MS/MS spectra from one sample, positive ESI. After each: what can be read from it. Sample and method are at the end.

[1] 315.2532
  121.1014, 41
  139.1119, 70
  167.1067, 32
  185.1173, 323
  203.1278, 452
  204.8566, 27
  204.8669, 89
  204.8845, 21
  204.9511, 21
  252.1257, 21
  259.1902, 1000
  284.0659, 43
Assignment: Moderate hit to Dibutyl sebacate, CCCCOC(=O)CCCCCCCCC(=O)OCCCC; C18H34O4 as [M+H]+. The formula is firmer than the structure. Belongs to Lipids and lipid-like molecules / Fatty Acyls. Observed at 23.3 min.
Peak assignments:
  121.1014 C9H13+
  139.1119 C9H15O+
  167.1067 C10H15O2+
  185.1173 C10H17O3+
  203.1278 C10H19O4+
  259.1902 C14H27O4+ loss of C4H8

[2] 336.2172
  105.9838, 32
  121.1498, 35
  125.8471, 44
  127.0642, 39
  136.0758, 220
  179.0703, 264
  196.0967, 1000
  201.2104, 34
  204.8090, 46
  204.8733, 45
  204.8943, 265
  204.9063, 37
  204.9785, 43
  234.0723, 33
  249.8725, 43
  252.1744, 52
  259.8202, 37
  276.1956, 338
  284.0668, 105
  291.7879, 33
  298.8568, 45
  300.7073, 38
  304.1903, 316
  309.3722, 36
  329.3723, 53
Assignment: C19H30NO4+; most likely C19H29NO4 as [M+H]+. No structure assigned. Class: Carboxylic acids and derivatives. Confidence 0.97. Observed at 9.3 min.
Peak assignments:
  136.0758 C8H10NO+
  179.0703 C10H11O3+
  196.0967 C10H14NO3+
  252.1744 C18H22N+ loss of CH8O4
  276.1956 C17H26NO2+ loss of C2H4O2
  304.1903 C18H26NO3+ loss of CH4O
Chance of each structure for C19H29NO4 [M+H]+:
  CCCCCCCCC(=O)NC(Cc1ccc(O)cc1)C(=O)OC (in silico) (18%)
  not listed (82%)

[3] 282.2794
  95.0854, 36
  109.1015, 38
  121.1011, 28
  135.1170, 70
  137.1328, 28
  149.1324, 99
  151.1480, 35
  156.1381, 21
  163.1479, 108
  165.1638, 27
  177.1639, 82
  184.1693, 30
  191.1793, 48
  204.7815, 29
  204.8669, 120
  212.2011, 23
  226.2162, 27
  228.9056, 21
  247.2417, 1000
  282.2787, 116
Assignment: The ion is C18H36NO+. Class: Fatty Acyls. Confidence 1.00. Observed at 23.4 min.
Peak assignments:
  135.1170 C10H15+
  149.1324 C11H17+
  247.2417 C18H31+ loss of H2O + NH3
  282.2787 C18H36NO+ (precursor)

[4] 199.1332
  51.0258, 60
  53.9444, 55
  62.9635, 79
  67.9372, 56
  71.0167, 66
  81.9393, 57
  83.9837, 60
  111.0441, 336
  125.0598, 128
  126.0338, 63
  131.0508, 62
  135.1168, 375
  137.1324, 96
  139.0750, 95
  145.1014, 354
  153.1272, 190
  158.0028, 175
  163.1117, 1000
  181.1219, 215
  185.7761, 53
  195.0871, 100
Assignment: The ion is C11H19O3+. Confidence 1.00. Observed at 6.4 min.
Peak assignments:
  111.0441 C6H7O2+ loss of C5H12O
  125.0598 C7H9O2+ loss of C4H10O
  135.1168 C10H15+ loss of CH2O2 + H2O
  137.1324 C10H17+ loss of CH2O3
  139.0750 C8H11O2+ loss of C3H8O
  145.1014 C11H13+ loss of 3 H2O
  153.1272 C10H17O+ loss of CH2O2
  163.1117 C11H15O+ loss of 2 H2O
  181.1219 C11H17O2+ loss of H2O

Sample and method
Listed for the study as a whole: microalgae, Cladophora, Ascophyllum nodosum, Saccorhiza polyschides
Mass spectrometer: LTQ Orbitrap
This injection: material: microalgal culture extract; extract: ethyl acetate; strain: CCAP 946-6
Study: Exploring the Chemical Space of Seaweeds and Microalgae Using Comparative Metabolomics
Keywords: microalgae, seaweed, comparative metabolomics, chemical diversity
MassIVE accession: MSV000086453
